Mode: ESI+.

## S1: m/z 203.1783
105.0696 100 C8H9+ (loss of C7H14)
119.0859 71 C9H11+ (loss of C6H12)
91.0533 58 C7H7+
55.0545 42 C4H7+
67.0564 41
95.0841 39 C7H11+
81.0703 33 C6H9+
79.0531 31 C6H7+
93.0702 30 C7H9+
77.0379 28 C6H5+
69.0698 25 C5H9+
109.1004 24 C8H13+ (loss of C7H10)
107.0861 17 C8H11+ (loss of C7H12)
147.1175 14 C11H15+ (loss of C4H8)
131.0816 13
103.0525 10 C8H7+
106.0714 9
117.0679 9 C9H9+ (loss of C6H14)
Which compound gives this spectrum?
The ion is C15H23+. Confidence 1.00. Retention time: 1757 s.

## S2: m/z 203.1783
91.0536 100 C7H7+
79.0526 68 C6H7+
105.0690 68 C8H9+ (loss of C7H14)
77.0392 57 C6H5+
67.0548 51 C5H7+
81.0698 49 C6H9+
55.0552 32 C4H7+
119.0840 31 C9H11+ (loss of C6H12)
117.0668 24
95.0861 18 C7H11+
79.0798 16
65.0405 16
103.0528 15 C8H7+
93.0681 14 C7H9+
131.0864 13
107.0824 12
115.0515 10
55.0774 10
Annotation?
The ion is C15H23+. Confidence 1.00. Retention time: 1758 s.

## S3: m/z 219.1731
91.0547 100 C7H7+
105.0690 87 C8H9+
79.0544 68 C6H7+
77.0376 53 C6H5+
55.0552 49 C4H7+
81.0704 45 C6H9+
67.0544 40 C5H7+
129.0684 32
117.0672 26
95.0853 24 C7H11+
93.0681 21 C7H9+
119.0843 18 C9H11+
107.0837 18 C8H11+
103.0536 15 C8H7+
57.0717 15
133.1027 14
92.0570 13
131.0838 12
Identity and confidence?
The ion is C15H23O+. Confidence 1.00. Retention time: 1760 s.

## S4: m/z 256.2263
203.1778 100 C15H23+ (loss of 2 H2O + NH3)
95.0857 22 C7H11+
147.1156 21
107.0854 19 C8H11+
204.1808 16
109.1011 16 C8H13+
133.0998 13
221.1884 12 C15H25O+ (loss of H2O + NH3)
121.1008 10
161.1315 9 C12H17+ (loss of C3H13NO2)
81.0691 8 C6H9+
105.0704 7 C8H9+
175.1477 7 C13H19+ (loss of C2H11NO2)
119.0846 7 C9H11+
123.1171 7 C9H15+
93.0698 5 C7H9+
Annotation?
The ion is C15H30NO2+. Confidence 0.97. Retention time: 1760 s.

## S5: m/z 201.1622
91.0532 100 C7H7+
105.0698 66 C8H9+ (loss of C7H12)
55.0552 51 C4H7+
77.0397 50 C6H5+
67.0555 39 C5H7+
79.0547 33 C6H7+
128.0586 33
129.0681 28
115.0542 25 C9H7+ (loss of C6H14)
65.0398 24 C5H5+
130.0757 18
81.0721 17
56.0513 16
103.0539 15 C8H7+ (loss of C7H14)
127.0500 15
117.0654 14
119.0846 13 C9H11+ (loss of C6H10)
95.0846 10 C7H11+
Which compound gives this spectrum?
The ion is C15H21+. Confidence 0.96. Retention time: 1762 s.

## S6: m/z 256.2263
203.1778 100 C15H23+ (loss of 2 H2O + NH3)
147.1168 21
95.0849 20 C7H11+
204.1807 16
109.1003 15 C8H13+
221.1889 12 C15H25O+ (loss of H2O + NH3)
107.0845 11 C8H11+
121.1008 10
81.0694 10 C6H9+
161.1313 10 C12H17+ (loss of C3H13NO2)
133.0996 9
105.0698 8 C8H9+
119.0844 7 C9H11+
93.0694 6 C7H9+
123.1163 6 C9H15+
175.1472 6 C13H19+ (loss of C2H11NO2)
165.1254 4
What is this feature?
The ion is C15H30NO2+. Confidence 0.97. Retention time: 1763 s.

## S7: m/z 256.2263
95.0850 100 C7H11+
105.0690 94 C8H9+
81.0705 68 C6H9+
67.0552 67 C5H7+
119.0847 56 C9H11+
91.0546 55 C7H7+
93.0695 54 C7H9+
107.0848 41 C8H11+
79.0550 39 C6H7+
109.1006 34 C8H13+
147.1151 33
55.0554 28 C4H7+
121.1010 22
133.1001 20
69.0710 15 C5H9+
77.0383 10 C6H5+
120.0868 10
92.0590 7
Which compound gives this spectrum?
The ion is C15H30NO2+. Confidence 1.00. Retention time: 1763 s.

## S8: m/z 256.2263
203.1779 100 C15H23+ (loss of 2 H2O + NH3)
95.0857 20 C7H11+
147.1166 18
107.0858 14 C8H11+
204.1821 14
105.0694 13 C8H9+
109.1006 11 C8H13+
121.1006 10
221.1901 10 C15H25O+ (loss of H2O + NH3)
133.1018 9
81.0701 8 C6H9+
161.1323 8 C12H17+ (loss of C3H13NO2)
93.0678 7
175.1487 6 C13H19+ (loss of C2H11NO2)
119.0860 5 C9H11+
165.1276 5
123.1169 5 C9H15+
148.1195 4
Which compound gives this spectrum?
The ion is C15H30NO2+. Confidence 0.97. Retention time: 1767 s.

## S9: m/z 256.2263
105.0690 100 C8H9+
95.0850 67 C7H11+
81.0695 58 C6H9+
67.0548 56 C5H7+
119.0843 47 C9H11+
91.0534 45 C7H7+
93.0692 40 C7H9+
107.0857 39 C8H11+
55.0543 31 C4H7+
109.0998 28 C8H13+
79.0549 27 C6H7+
147.1154 27
133.0985 25
69.0699 24 C5H9+
121.1006 16
77.0403 13
106.0720 10
83.0841 8 C6H11+
What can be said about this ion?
The ion is C15H30NO2+. Confidence 1.00. Retention time: 1768 s.

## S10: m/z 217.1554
105.0689 100 C8H9+
91.0542 81 C7H7+
67.0549 55 C5H7+
119.0851 51 C9H11+ (loss of C6H10O)
81.0690 45 C6H9+
93.0695 44 C7H9+
55.0548 40 C4H7+
69.0698 38 C5H9+
79.0538 36 C6H7+
131.0849 35
95.0839 33 C7H11+
133.0979 28
117.0695 25 C9H9+
77.0375 22 C6H5+
107.0842 21 C8H11+
129.0674 21
142.0752 20
145.1001 17
What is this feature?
The ion is C15H21O+. Confidence 1.00. Retention time: 1771 s.

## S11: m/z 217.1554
91.0544 100 C7H7+
77.0381 56 C6H5+
105.0696 51 C8H9+
79.0552 43 C6H7+
67.0537 40 C5H7+
55.0545 35 C4H7+
117.0691 27 C9H9+
119.0832 27
81.0696 24 C6H9+
129.0678 21
141.0685 18
115.0530 17 C9H7+
93.0686 17 C7H9+
128.0584 16
103.0532 15 C8H7+
145.1004 13
131.0831 12
121.0662 11
What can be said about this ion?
The ion is C15H21O+. Confidence 1.00. Retention time: 1771 s.

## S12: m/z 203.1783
105.0687 100 C8H9+ (loss of C7H14)
107.0846 78 C8H11+ (loss of C7H12)
119.0837 57 C9H11+ (loss of C6H12)
149.0955 46
93.0701 45 C7H9+
147.1178 34
95.0859 33 C7H11+
109.0996 32 C8H13+ (loss of C7H10)
81.0698 28 C6H9+
55.0553 26 C4H7+
121.0974 23
79.0563 22
133.1009 19
145.0995 19
91.0538 19 C7H7+
69.0699 18 C5H9+
67.0549 17 C5H7+
117.0695 15 C9H9+ (loss of C6H14)
Which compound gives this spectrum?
The ion is C15H23+. Confidence 1.00. Retention time: 1771 s.

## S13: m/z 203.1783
105.0684 100 C8H9+ (loss of C7H14)
79.0527 64 C6H7+
91.0545 60 C7H7+
93.0692 56 C7H9+
67.0548 55 C5H7+
81.0697 54 C6H9+
107.0856 51 C8H11+ (loss of C7H12)
119.0850 45 C9H11+ (loss of C6H12)
55.0544 39 C4H7+
131.0798 28
149.0905 20
77.0379 20 C6H5+
95.0860 19 C7H11+
145.1048 17
133.1001 16
121.1009 15
69.0718 11
69.0308 8
What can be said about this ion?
The ion is C15H23+. Confidence 1.00. Retention time: 1772 s.

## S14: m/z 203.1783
91.0536 100 C7H7+
77.0382 46 C6H5+
105.0694 46 C8H9+ (loss of C7H14)
79.0550 41 C6H7+
67.0554 32 C5H7+
81.0696 27 C6H9+
55.0566 26
115.0518 21
117.0682 21 C9H9+ (loss of C6H14)
119.0862 16 C9H11+ (loss of C6H12)
129.0676 16
93.0728 13
103.0555 12
77.0626 12
107.0886 11
131.0790 10
65.0376 10 C5H5+
95.0846 10 C7H11+
Identity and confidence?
The ion is C15H23+. Confidence 1.00. Retention time: 1772 s.

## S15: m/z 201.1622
105.0694 100 C8H9+ (loss of C7H12)
91.0551 82 C7H7+
129.0684 80
117.0699 62 C9H9+ (loss of C6H12)
55.0550 58 C4H7+
131.0839 57
119.0856 52 C9H11+ (loss of C6H10)
67.0529 51 C5H7+
77.0373 46 C6H5+
130.0769 46
93.0720 40
145.1007 37
95.0857 34 C7H11+
79.0523 31 C6H7+
107.0837 30 C8H11+ (loss of C7H10)
81.0706 29 C6H9+
115.0531 29 C9H7+ (loss of C6H14)
128.0640 27
Which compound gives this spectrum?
The ion is C15H21+. Confidence 0.96. Retention time: 1773 s.

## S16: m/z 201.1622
91.0547 100 C7H7+
115.0526 37 C9H7+ (loss of C6H14)
77.0391 36 C6H5+
79.0534 36 C6H7+
105.0681 36 C8H9+ (loss of C7H12)
129.0679 34
131.0847 23
128.0603 21
67.0546 20 C5H7+
117.0693 20 C9H9+ (loss of C6H12)
55.0554 15 C4H7+
142.0728 12
103.0539 10 C8H7+ (loss of C7H14)
143.0828 10
93.0648 10
145.0984 10
92.0570 9
81.0721 9
What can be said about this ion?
The ion is C15H21+. Confidence 0.96. Retention time: 1774 s.

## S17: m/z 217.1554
105.0688 100 C8H9+
81.0687 74 C6H9+
91.0543 71 C7H7+
67.0543 70 C5H7+
93.0699 60 C7H9+
79.0535 42 C6H7+
69.0709 38 C5H9+
107.0839 38 C8H11+
55.0558 33
119.0830 30
131.0840 30
77.0387 30 C6H5+
145.1018 26
121.1003 23
95.0863 22 C7H11+
130.0742 21
133.1019 21
146.0717 21
Identity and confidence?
The ion is C15H21O+. Confidence 1.00. Retention time: 1778 s.

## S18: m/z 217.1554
91.0547 100 C7H7+
105.0705 57 C8H9+
79.0540 52 C6H7+
67.0542 49 C5H7+
55.0548 41 C4H7+
77.0379 34 C6H5+
117.0676 27
81.0702 25 C6H9+
93.0699 21 C7H9+
129.0666 21
119.0862 18 C9H11+ (loss of C6H10O)
115.0535 16 C9H7+
131.0831 16
92.0568 14
141.0673 13
142.0773 13
69.0701 13 C5H9+
107.0829 13
Which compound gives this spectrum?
The ion is C15H21O+. Confidence 1.00. Retention time: 1778 s.

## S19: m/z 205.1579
79.0539 100 C6H7+
107.0852 72 C8H11+ (loss of C6H10O)
91.0533 64 C7H7+
105.0695 58 C8H9+
93.0691 41 C7H9+
77.0397 19 C6H5+
55.0538 14 C4H7+
81.0697 14 C6H9+
55.0179 13 C3H3O+
67.0552 12 C5H7+
117.0677 11
149.0923 11
121.0975 10
95.0857 10 C7H11+
119.0854 8 C9H11+ (loss of C5H10O)
123.0767 6
131.0867 6
121.0628 6 C8H9O+ (loss of C6H12)
What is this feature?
The ion is C14H21O+. Confidence 1.00. Retention time: 1782 s.

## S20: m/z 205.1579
91.0535 100 C7H7+
79.0546 97 C6H7+
105.0682 47 C8H9+
77.0382 41 C6H5+
107.0861 32 C8H11+ (loss of C6H10O)
93.0683 17 C7H9+
92.0569 15
65.0392 15 C5H5+
67.0540 12 C5H7+
55.0539 12 C4H7+
81.0677 12
117.0684 9 C9H9+ (loss of C5H12O)
55.0194 9
128.0622 8
129.0689 8
121.0618 8
103.0569 7
80.0564 7
Annotation?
The ion is C14H21O+. Confidence 1.00. Retention time: 1783 s.

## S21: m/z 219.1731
91.0530 100 C7H7+
67.0552 80 C5H7+
77.0387 75 C6H5+
79.0540 67 C6H7+
55.0541 57 C4H7+
105.0688 55 C8H9+
81.0690 47 C6H9+
117.0693 27 C9H9+
129.0678 26
93.0675 23
53.0395 22 C4H5+
119.0841 18 C9H11+
131.0823 17
65.0402 17
69.0697 17 C5H9+
115.0535 15 C9H7+
95.0854 12 C7H11+
128.0629 11
Annotation?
The ion is C15H23O+. Confidence 1.00. Retention time: 1786 s.

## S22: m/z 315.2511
57.0704 100 C4H9+
71.0856 73 C5H11+
141.1262 46 C9H17O+
81.0698 34 C6H9+
95.0855 32 C7H11+
121.1000 28
67.0547 21 C5H7+
93.0698 15 C7H9+
141.0896 13 C8H13O2+
123.1163 13 C9H15+
69.0695 12 C5H9+
187.1129 8
139.1126 8 C9H15O+
83.0856 7 C6H11+
183.1355 7 C11H19O2+
142.1317 7
55.0548 7 C4H7+
298.1800 6
Identity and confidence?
Ion C18H35O4+, likely [M+H]+ of C18H34O4; structure open. Confidence 0.95. Retention time: 1788 s.

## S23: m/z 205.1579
107.0852 100 C8H11+ (loss of C6H10O)
105.0689 72 C8H9+
149.0967 71 C10H13O+ (loss of C4H8)
93.0695 50 C7H9+
79.0555 31
121.0988 30
81.0693 28 C6H9+
91.0530 27 C7H7+
95.0875 22
119.0840 19 C9H11+ (loss of C5H10O)
69.0685 13 C5H9+
55.0551 13 C4H7+
123.1180 12
121.0681 12
97.0598 11
133.0975 10
96.0853 10
109.1005 10 C8H13+ (loss of C6H8O)
Identity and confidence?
The ion is C14H21O+. Confidence 1.00. Retention time: 1789 s.

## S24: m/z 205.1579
91.0537 100 C7H7+
105.0704 78 C8H9+
107.0848 78 C8H11+ (loss of C6H10O)
79.0527 60 C6H7+
93.0701 57 C7H9+
55.0542 36 C4H7+
81.0711 22
67.0537 22 C5H7+
77.0388 17 C6H5+
121.0998 15
69.0717 12
95.0819 12
115.0540 11
147.0760 9
119.0863 9 C9H11+ (loss of C5H10O)
117.0697 9 C9H9+ (loss of C5H12O)
65.0379 9 C5H5+
82.0725 9
Annotation?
The ion is C14H21O+. Confidence 1.00. Retention time: 1789 s.

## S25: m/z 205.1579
79.0546 100 C6H7+
77.0381 69 C6H5+
91.0558 68
105.0690 34 C8H9+
55.0554 28 C4H7+
93.0694 27 C7H9+
67.0526 25 C5H7+
131.0809 18
103.0558 16
81.0682 14 C6H9+
119.0823 13
107.0840 12 C8H11+ (loss of C6H10O)
107.0517 12
92.0596 12
65.0409 11
117.0677 9
57.0696 9 C4H9+
116.0579 8
What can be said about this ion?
The ion is C14H21O+. Confidence 1.00. Retention time: 1789 s.

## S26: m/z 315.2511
71.0855 100 C5H11+
57.0705 89 C4H9+
141.1259 43 C9H17O+
81.0704 39 C6H9+
121.0990 26
123.1166 24 C9H15+
95.0855 22 C7H11+
67.0551 21 C5H7+
93.0702 19 C7H9+
69.0710 15 C5H9+
183.1376 10 C11H19O2+
79.0540 9 C6H7+
279.2305 9 C18H31O2+ (loss of 2 H2O)
83.0845 7 C6H11+
123.0789 7 C8H11O+
109.1009 7 C8H13+
97.0660 6
139.1107 5 C9H15O+
What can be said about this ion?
Ion C18H35O4+, likely [M+H]+ of C18H34O4; structure open. Confidence 0.96. Retention time: 1790 s.

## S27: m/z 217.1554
105.0691 100 C8H9+
91.0537 82 C7H7+
135.0788 44 C9H11O+ (loss of C6H10)
93.0709 44 C7H9+
79.0541 43 C6H7+
67.0547 42 C5H7+
119.0841 37 C9H11+ (loss of C6H10O)
161.0964 36 C11H13O+ (loss of C4H8)
133.1002 34
55.0546 29 C4H7+
117.0691 27 C9H9+
81.0705 26 C6H9+
146.0708 26
142.0748 25
131.0862 24
95.0870 19
129.0656 19
69.0699 17 C5H9+
Annotation?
The ion is C15H21O+. Confidence 1.00. Retention time: 1793 s.

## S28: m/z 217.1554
91.0541 100 C7H7+
105.0694 83 C8H9+
77.0386 54 C6H5+
79.0534 51 C6H7+
67.0550 43 C5H7+
115.0533 38 C9H7+
55.0540 38 C4H7+
93.0687 37 C7H9+
81.0685 34 C6H9+
129.0677 33
128.0597 32
117.0696 31 C9H9+
146.0714 30
95.0840 20 C7H11+
69.0691 20 C5H9+
131.0824 19
103.0546 17 C8H7+
130.0746 17
What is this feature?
The ion is C15H21O+. Confidence 1.00. Retention time: 1793 s.

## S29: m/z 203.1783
95.0855 100 C7H11+
105.0689 64 C8H9+ (loss of C7H14)
119.0829 50
93.0701 50 C7H9+
147.1159 47 C11H15+ (loss of C4H8)
107.0839 45 C8H11+ (loss of C7H12)
81.0699 40 C6H9+
133.0983 36
91.0522 30
109.1014 27 C8H13+ (loss of C7H10)
121.1008 26
67.0538 25 C5H7+
69.0698 24 C5H9+
79.0543 22 C6H7+
203.1784 22 C15H23+ precursor
55.0533 17 C4H7+
145.1019 13
161.1294 13
Which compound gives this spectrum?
The ion is C15H23+. Confidence 1.00. Retention time: 1797 s.

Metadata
Organism: Sarcandra hainanensis
Instrument: 6520B Q-TOF LC/MS
Material: plant extract
Project: UPLC-MS/MS data of Sarcandra hainanensis extract
